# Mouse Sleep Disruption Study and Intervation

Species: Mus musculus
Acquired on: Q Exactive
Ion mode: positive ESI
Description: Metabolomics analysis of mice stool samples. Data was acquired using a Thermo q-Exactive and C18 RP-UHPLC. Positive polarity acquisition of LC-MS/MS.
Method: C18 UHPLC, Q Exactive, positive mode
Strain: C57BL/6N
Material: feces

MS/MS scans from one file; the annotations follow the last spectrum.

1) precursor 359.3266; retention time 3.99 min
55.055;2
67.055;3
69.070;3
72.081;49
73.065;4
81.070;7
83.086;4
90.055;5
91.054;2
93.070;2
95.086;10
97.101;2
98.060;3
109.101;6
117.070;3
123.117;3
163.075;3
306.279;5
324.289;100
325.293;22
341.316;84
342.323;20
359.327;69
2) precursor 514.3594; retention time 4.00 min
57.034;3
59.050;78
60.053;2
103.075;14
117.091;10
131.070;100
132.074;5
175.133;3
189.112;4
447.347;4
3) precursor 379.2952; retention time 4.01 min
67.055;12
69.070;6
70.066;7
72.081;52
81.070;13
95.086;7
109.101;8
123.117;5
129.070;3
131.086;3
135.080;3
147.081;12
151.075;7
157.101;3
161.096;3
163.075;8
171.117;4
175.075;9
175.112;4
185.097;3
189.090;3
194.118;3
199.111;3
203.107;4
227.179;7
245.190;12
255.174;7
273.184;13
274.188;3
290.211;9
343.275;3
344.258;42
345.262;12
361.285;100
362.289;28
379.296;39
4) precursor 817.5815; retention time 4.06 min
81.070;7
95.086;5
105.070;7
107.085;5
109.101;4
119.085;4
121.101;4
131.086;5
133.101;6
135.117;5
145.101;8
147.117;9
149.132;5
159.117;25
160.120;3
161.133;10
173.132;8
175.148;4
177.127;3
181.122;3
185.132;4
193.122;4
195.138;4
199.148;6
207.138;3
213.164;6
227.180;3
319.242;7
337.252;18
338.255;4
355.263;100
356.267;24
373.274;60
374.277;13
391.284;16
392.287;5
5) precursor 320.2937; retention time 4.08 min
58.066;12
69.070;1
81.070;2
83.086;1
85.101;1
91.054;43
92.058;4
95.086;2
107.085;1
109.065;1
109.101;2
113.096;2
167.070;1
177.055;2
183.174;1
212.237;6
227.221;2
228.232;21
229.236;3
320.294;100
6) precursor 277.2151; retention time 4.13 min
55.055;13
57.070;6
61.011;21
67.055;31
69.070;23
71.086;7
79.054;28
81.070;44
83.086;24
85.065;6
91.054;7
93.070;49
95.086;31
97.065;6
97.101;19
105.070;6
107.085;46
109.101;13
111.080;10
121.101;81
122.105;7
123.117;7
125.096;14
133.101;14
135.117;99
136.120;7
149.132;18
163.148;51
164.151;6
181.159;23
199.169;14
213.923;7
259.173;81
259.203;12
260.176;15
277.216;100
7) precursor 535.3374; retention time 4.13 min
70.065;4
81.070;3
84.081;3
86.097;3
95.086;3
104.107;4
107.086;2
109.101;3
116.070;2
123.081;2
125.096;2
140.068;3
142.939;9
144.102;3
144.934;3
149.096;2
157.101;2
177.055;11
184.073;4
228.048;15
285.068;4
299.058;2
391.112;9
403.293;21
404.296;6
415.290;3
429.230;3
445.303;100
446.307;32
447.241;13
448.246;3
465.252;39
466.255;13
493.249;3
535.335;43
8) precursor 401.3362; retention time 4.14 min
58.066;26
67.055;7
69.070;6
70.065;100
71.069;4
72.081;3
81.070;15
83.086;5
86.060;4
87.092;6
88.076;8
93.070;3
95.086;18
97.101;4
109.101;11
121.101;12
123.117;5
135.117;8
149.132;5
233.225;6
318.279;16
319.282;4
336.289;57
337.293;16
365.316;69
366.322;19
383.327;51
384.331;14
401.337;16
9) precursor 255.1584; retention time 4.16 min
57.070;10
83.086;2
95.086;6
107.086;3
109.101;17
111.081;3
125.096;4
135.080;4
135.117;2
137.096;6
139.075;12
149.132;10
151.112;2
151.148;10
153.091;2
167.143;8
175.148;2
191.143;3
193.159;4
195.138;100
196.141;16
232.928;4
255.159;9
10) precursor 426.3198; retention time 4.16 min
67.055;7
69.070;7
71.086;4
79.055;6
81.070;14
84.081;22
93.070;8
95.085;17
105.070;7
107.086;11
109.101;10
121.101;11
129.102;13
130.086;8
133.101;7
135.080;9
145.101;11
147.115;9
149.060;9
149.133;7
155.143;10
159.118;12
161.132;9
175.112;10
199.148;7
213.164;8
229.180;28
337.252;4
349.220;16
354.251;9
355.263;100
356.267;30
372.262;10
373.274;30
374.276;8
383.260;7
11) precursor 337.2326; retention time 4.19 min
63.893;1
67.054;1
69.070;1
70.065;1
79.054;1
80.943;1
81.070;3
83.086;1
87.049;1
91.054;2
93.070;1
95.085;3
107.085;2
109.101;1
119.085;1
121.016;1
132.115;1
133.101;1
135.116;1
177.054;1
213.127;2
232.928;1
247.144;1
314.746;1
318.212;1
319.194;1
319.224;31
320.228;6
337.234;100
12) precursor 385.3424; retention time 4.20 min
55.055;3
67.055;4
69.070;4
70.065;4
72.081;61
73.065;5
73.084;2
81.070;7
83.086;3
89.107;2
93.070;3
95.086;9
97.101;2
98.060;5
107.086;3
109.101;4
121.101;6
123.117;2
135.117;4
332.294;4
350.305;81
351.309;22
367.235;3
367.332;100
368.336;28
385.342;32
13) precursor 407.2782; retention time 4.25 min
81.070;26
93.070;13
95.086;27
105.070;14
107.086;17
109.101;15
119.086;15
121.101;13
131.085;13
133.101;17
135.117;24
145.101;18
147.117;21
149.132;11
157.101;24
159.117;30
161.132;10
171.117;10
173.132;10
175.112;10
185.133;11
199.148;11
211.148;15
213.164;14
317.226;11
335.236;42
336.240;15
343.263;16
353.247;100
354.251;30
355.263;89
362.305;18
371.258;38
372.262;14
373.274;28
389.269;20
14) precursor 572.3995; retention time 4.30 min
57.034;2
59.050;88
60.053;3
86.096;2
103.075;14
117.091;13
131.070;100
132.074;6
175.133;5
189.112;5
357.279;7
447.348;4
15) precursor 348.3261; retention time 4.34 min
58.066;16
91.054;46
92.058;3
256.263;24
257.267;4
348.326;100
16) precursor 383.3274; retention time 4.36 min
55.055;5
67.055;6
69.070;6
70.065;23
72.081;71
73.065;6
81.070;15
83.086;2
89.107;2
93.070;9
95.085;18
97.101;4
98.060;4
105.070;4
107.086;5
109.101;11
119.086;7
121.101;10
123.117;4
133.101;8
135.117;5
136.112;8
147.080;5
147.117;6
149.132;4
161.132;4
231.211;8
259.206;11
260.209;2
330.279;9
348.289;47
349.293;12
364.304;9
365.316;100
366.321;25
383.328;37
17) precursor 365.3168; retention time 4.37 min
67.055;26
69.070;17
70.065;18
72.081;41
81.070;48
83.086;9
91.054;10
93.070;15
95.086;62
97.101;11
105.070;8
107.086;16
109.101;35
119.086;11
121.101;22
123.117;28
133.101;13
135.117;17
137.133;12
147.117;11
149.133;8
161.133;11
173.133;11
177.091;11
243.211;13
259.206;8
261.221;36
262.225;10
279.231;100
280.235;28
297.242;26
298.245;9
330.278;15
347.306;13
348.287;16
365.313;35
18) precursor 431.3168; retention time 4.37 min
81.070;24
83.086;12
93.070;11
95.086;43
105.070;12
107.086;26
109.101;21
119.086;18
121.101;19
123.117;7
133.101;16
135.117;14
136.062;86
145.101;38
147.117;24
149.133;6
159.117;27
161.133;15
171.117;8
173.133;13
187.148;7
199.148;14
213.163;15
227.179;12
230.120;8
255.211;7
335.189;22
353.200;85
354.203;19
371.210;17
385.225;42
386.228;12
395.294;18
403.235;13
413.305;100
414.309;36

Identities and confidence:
1 (359.3266): Likely formula C20H42N2O3 ([M+H]+, ion C20H43N2O3+).
Peaks:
- 359.327 C20H43N2O3+ precursor
- 341.316 C20H41N2O2+ loss of H2O
- 324.289 C20H38NO2+ loss of H2O + NH3
- 306.279 C20H36NO+ loss of 2 H2O + NH3
- 109.101 C8H13+
- 95.086 C7H11+
- 90.055 C3H8NO2+
- 83.086 C6H11+
- 81.070 C6H9+
- 73.065 C4H9O+
- 72.081 C4H10N+
Ranked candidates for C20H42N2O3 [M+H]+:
- NCCCCNC(=O)CCCCCCCCC(O)CCCCCCO (in silico): 0.09
- NCCCCNC(=O)CCCCCCCC(O)CCCCCCCO (in silico): 0.07
- something else: 0.84
2 (514.3594): Likely formula C24H48O10 ([M+NH4]+, ion C24H52NO10+).
Peaks:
- 189.112 C9H17O4+
- 131.070 C6H11O3+
- 117.091 C6H13O2+
- 103.075 C5H11O2+
- 59.050 C3H7O+
Ranked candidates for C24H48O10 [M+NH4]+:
- CC(O)COC(C)COC(C)COC(C)COC(C)COC(C)COC(C)COC(C)C(=O)O (in silico): 0.16
- CC(O)COC(C)COC(C)COC(C)C(=O)OC(C)COC(C)COC(C)COC(C)CO: 0.08
- CC(O)COC(C)COC(C)COC(C)COC(C)COC(C)COC(C)COCCC(=O)O: 0.04
- something else: 0.72
3 (379.2952): Composition C22H39N2O3+; not identified further.
Peaks:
- 379.296 C22H39N2O3+ precursor
- 361.285 C22H37N2O2+ loss of H2O
- 344.258 C22H34NO2+ loss of H2O + NH3
- 290.211 C18H28NO2+ loss of C4H11NO
- 245.190 C17H25O+ loss of C5H14N2O2
- 203.107 C13H15O2+ loss of C9H24N2O
- 175.112 C12H15O+
- 175.075 C11H11O2+
- 163.075 C10H11O2+
- 151.075 C9H11O2+
- 147.081 C10H11O+
- 123.117 C9H15+
- 109.101 C8H13+
- 95.086 C7H11+
- 81.070 C6H9+
- 72.081 C4H10N+
- 70.066 C4H8N+
- 69.070 C5H9+
- 67.055 C5H7+
4 (817.5815): Composition C48H81O10+; not identified further. Likely class: Steroids and steroid derivatives.
Peaks:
- 391.284 C24H39O4+
- 373.274 C24H37O3+
- 355.263 C24H35O2+
- 337.252 C24H33O+
- 319.242 C24H31+
- 213.164 C16H21+
- 199.148 C15H19+
- 175.148 C13H19+
- 173.132 C13H17+
- 161.133 C12H17+
- 159.117 C12H15+
- 149.132 C11H17+
- 147.117 C11H15+
- 145.101 C11H13+
- 135.117 C10H15+
- 133.101 C10H13+
- 131.086 C10H11+
- 121.101 C9H13+
- 109.101 C8H13+
- 107.085 C8H11+
- 105.070 C8H9+
- 95.086 C7H11+
- 81.070 C6H9+
Ranked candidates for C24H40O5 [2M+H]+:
- Muricholic acid, CC(CCC(=O)O)C1CCC2C3C(O)C(O)C4CC(O)CCC4(C)C3CCC12C: 0.30
- something else: 0.70
5 (320.2937): Likely formula C21H38NO ([M]+, ion C21H38NO+). Likely class: Benzene and substituted derivatives.
Peaks:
- 320.294 C21H38NO+ precursor
- 228.232 C14H30NO+ loss of C7H8
- 212.237 C14H30N+ loss of C7H8O
- 109.101 C8H13+
- 95.086 C7H11+
- 91.054 C7H7+
- 58.066 C3H8N+
Ranked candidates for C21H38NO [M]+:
- benzyl-(12-hydroxydodecyl)-dimethylazanium, C[N+](C)(CCCCCCCCCCCCO)Cc1ccccc1: 0.48
- benzyl-(2-hydroxydodecyl)-dimethylazanium, CCCCCCCCCCC(O)C[N+](C)(C)Cc1ccccc1: 0.12
- benzyl-(11-hydroxydodecyl)-dimethylazanium, CC(O)CCCCCCCCCC[N+](C)(C)Cc1ccccc1: 0.10
- something else: 0.30
6 (277.2151): Composition C18H29O2+; not identified further. Likely class: Fatty Acyls.
Peaks:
- 277.216 C18H29O2+ precursor
- 199.169 C12H23O2+ loss of C6H6
- 181.159 C12H21O+ loss of C6H8O
- 163.148 C12H19+ loss of C6H10O2
- 149.132 C11H17+ loss of C7H12O2
- 135.117 C10H15+ loss of C8H14O2
- 133.101 C10H13+ loss of C8H16O2
- 125.096 C8H13O+ loss of C10H16O
- 123.117 C9H15+ loss of C9H14O2
- 121.101 C9H13+ loss of C9H16O2
- 111.080 C7H11O+ loss of C11H18O
- 109.101 C8H13+ loss of C10H16O2
- 107.085 C8H11+ loss of C10H18O2
- 105.070 C8H9+ loss of C10H20O2
- 97.101 C7H13+ loss of C11H16O2
- 97.065 C6H9O+ loss of C12H20O
- 95.086 C7H11+ loss of C11H18O2
- 93.070 C7H9+ loss of C11H20O2
- 91.054 C7H7+ loss of C11H22O2
- 85.065 C5H9O+ loss of C13H20O
- 83.086 C6H11+ loss of C12H18O2
- 81.070 C6H9+ loss of C12H20O2
- 79.054 C6H7+ loss of C12H22O2
- 71.086 C5H11+
- 69.070 C5H9+
- 67.055 C5H7+
- 57.070 C4H9+
- 55.055 C4H7+
7 (535.3374): Unknown.
8 (401.3362): Likely formula C22H44N2O4 ([M+H]+, ion C22H45N2O4+).
Peaks:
- 401.337 C22H45N2O4+ precursor
- 383.327 C22H43N2O3+ loss of H2O
- 365.316 C22H41N2O2+ loss of 2 H2O
- 336.289 C21H38NO2+ loss of CH7NO2
- 318.279 C21H36NO+ loss of CH9NO3
- 149.132 C11H17+
- 135.117 C10H15+
- 123.117 C9H15+
- 121.101 C9H13+
- 109.101 C8H13+
- 97.101 C7H13+
- 95.086 C7H11+
- 88.076 C4H10NO+
- 87.092 C4H11N2+
- 83.086 C6H11+
- 81.070 C6H9+
- 70.065 C4H8N+
- 69.070 C5H9+
- 67.055 C5H7+
- 58.066 C3H8N+
9 (255.1584): Composition C14H23O4+; not identified further.
Peaks:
- 255.159 C14H23O4+ precursor
- 195.138 C12H19O2+ loss of C2H4O2
- 167.143 C11H19O+ loss of C3H4O3
- 151.148 C11H19+ loss of C3H4O4
- 149.132 C11H17+ loss of C3H6O4
- 139.075 C8H11O2+ loss of C6H12O2
- 137.096 C9H13O+ loss of C5H10O3
- 109.101 C8H13+ loss of C6H10O4
- 95.086 C7H11+ loss of C7H12O4
- 57.070 C4H9+ loss of C10H14O4
10 (426.3198): Composition C24H44NO5+; not identified further. Likely class: Steroids and steroid derivatives.
Peaks:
- 373.274 C24H37O3+ loss of 2 H2O + NH3
- 355.263 C24H35O2+ loss of H9NO3
- 229.180 C13H25O3+ loss of C11H19NO2
- 213.164 C16H21+
- 199.148 C15H19+
- 175.112 C12H15O+
- 161.132 C12H17+
- 159.118 C12H15+
- 155.143 C10H19O+
- 149.133 C11H17+
- 149.060 C9H9O2+
- 145.101 C11H13+
- 135.080 C9H11O+
- 133.101 C10H13+
- 121.101 C9H13+
- 109.101 C8H13+
- 107.086 C8H11+
- 105.070 C8H9+
- 95.085 C7H11+
- 93.070 C7H9+
- 81.070 C6H9+
- 79.055 C6H7+
- 69.070 C5H9+
- 67.055 C5H7+
11 (337.2326): Likely formula C18H34O4 ([M+Na]+, ion C18H34NaO4+).
Peaks:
- 337.234 C18H34NaO4+ precursor
- 319.224 C18H32NaO3+ loss of H2O
- 107.085 C8H11+
- 95.085 C7H11+
- 91.054 C7H7+
- 81.070 C6H9+
12 (385.3424): Likely formula C22H44N2O3 ([M+H]+, ion C22H45N2O3+).
Peaks:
- 385.342 C22H45N2O3+ precursor
- 367.332 C22H43N2O2+ loss of H2O
- 350.305 C22H40NO2+ loss of H2O + NH3
- 332.294 C22H38NO+ loss of 2 H2O + NH3
- 135.117 C10H15+
- 121.101 C9H13+
- 98.060 C5H8NO+
- 95.086 C7H11+
- 81.070 C6H9+
- 73.065 C4H9O+
- 72.081 C4H10N+
- 70.065 C4H8N+
- 67.055 C5H7+
13 (407.2782): C24H38O5, [M+H]+: CC(CCC(=O)O)C1CCC2C3C(=O)C(O)C4CC(O)CCC4(C)C3CCC12C or an isomer (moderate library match).
Peaks:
- 389.269 C24H37O4+ loss of H2O
- 371.258 C24H35O3+ loss of 2 H2O
- 353.247 C24H33O2+ loss of 3 H2O
- 343.263 C23H35O2+ loss of CH2O2 + H2O
- 335.236 C24H31O+ loss of H8O4
- 317.226 C24H29+ loss of H10O5
- 211.148 C16H19+ loss of C8H20O5
- 199.148 C15H19+
- 185.133 C14H17+
- 175.112 C12H15O+
- 173.132 C13H17+
- 171.117 C13H15+
- 161.132 C12H17+
- 159.117 C12H15+
- 157.101 C12H13+
- 149.132 C11H17+
- 147.117 C11H15+
- 145.101 C11H13+
- 135.117 C10H15+
- 133.101 C10H13+
- 131.085 C10H11+
- 121.101 C9H13+
- 119.086 C9H11+
- 109.101 C8H13+
- 107.086 C8H11+
- 105.070 C8H9+
- 95.086 C7H11+
- 93.070 C7H9+
- 81.070 C6H9+
14 (572.3995): Likely formula C27H54O11 ([M+NH4]+, ion C27H58NO11+).
Peaks:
- 189.112 C9H17O4+
- 175.133 C9H19O3+
- 131.070 C6H11O3+
- 117.091 C6H13O2+
- 103.075 C5H11O2+
- 59.050 C3H7O+
Ranked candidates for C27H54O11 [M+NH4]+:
- CC(O)COC(C)COC(C)COC(C)COC(C)COC(C)COC(C)COC(C)COC(C)C(=O)O (in silico): 0.10
- CC(O)COC(C)COC(C)COC(C)C(=O)OC(C)COC(C)COC(C)COC(C)COC(C)CO: 0.08
- CC(O)COC(C)COC(C)COC(C)COC(C)COC(C)COC(C)COC(C)COCCC(=O)O: 0.07
- something else: 0.75
15 (348.3261): Likely formula C23H42NO ([M]+, ion C23H42NO+). Likely class: Benzene and substituted derivatives.
Peaks:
- 348.326 C23H42NO+ precursor
- 256.263 C16H34NO+ loss of C7H8
- 91.054 C7H7+
- 58.066 C3H8N+
Ranked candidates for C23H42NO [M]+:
- C[N+](C)(CCCCCCCCCCCCCCO)Cc1ccccc1 (in silico): 0.18
- something else: 0.82
16 (383.3274): Likely formula C22H42N2O3 ([M+H]+, ion C22H43N2O3+).
Peaks:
- 383.328 C22H43N2O3+ precursor
- 365.316 C22H41N2O2+ loss of H2O
- 348.289 C22H38NO2+ loss of H2O + NH3
- 330.279 C22H36NO+ loss of 2 H2O + NH3
- 161.132 C12H17+
- 147.117 C11H15+
- 147.080 C10H11O+
- 136.112 C9H14N+
- 135.117 C10H15+
- 133.101 C10H13+
- 123.117 C9H15+
- 121.101 C9H13+
- 119.086 C9H11+
- 109.101 C8H13+
- 107.086 C8H11+
- 105.070 C8H9+
- 98.060 C5H8NO+
- 97.101 C7H13+
- 95.085 C7H11+
- 93.070 C7H9+
- 81.070 C6H9+
- 73.065 C4H9O+
- 72.081 C4H10N+
- 70.065 C4H8N+
- 69.070 C5H9+
- 67.055 C5H7+
- 55.055 C4H7+
17 (365.3168): Tentative composition C22H41N2O2+. This ion alone may not settle the call.
Peaks:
- 365.313 C22H41N2O2+ precursor
- 348.287 C22H38NO2+ loss of NH3
- 347.306 C22H39N2O+ loss of H2O
- 330.278 C22H36NO+ loss of H2O + NH3
- 279.231 C18H31O2+ loss of C4H10N2
- 261.221 C18H29O+ loss of C4H12N2O
- 177.091 C11H13O2+ loss of C11H28N2
- 173.133 C13H17+ loss of C9H24N2O2
- 161.133 C12H17+
- 149.133 C11H17+
- 147.117 C11H15+
- 137.133 C10H17+
- 135.117 C10H15+
- 133.101 C10H13+
- 123.117 C9H15+
- 121.101 C9H13+
- 119.086 C9H11+
- 109.101 C8H13+
- 107.086 C8H11+
- 105.070 C8H9+
- 97.101 C7H13+
- 95.086 C7H11+
- 93.070 C7H9+
- 91.054 C7H7+
- 83.086 C6H11+
- 81.070 C6H9+
- 72.081 C4H10N+
- 70.065 C4H8N+
- 69.070 C5H9+
- 67.055 C5H7+
18 (431.3168): Composition C27H43O4+; not identified further. Likely class: Steroids and steroid derivatives.
Peaks:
- 413.305 C27H41O3+ loss of H2O
- 395.294 C27H39O2+ loss of 2 H2O
- 255.211 C19H27+ loss of C8H16O4
- 227.179 C17H23+
- 213.163 C16H21+
- 199.148 C15H19+
- 187.148 C14H19+
- 173.133 C13H17+
- 171.117 C13H15+
- 161.133 C12H17+
- 159.117 C12H15+
- 149.133 C11H17+
- 147.117 C11H15+
- 145.101 C11H13+
- 135.117 C10H15+
- 133.101 C10H13+
- 123.117 C9H15+
- 121.101 C9H13+
- 119.086 C9H11+
- 109.101 C8H13+
- 107.086 C8H11+
- 105.070 C8H9+
- 95.086 C7H11+
- 93.070 C7H9+
- 83.086 C6H11+
- 81.070 C6H9+
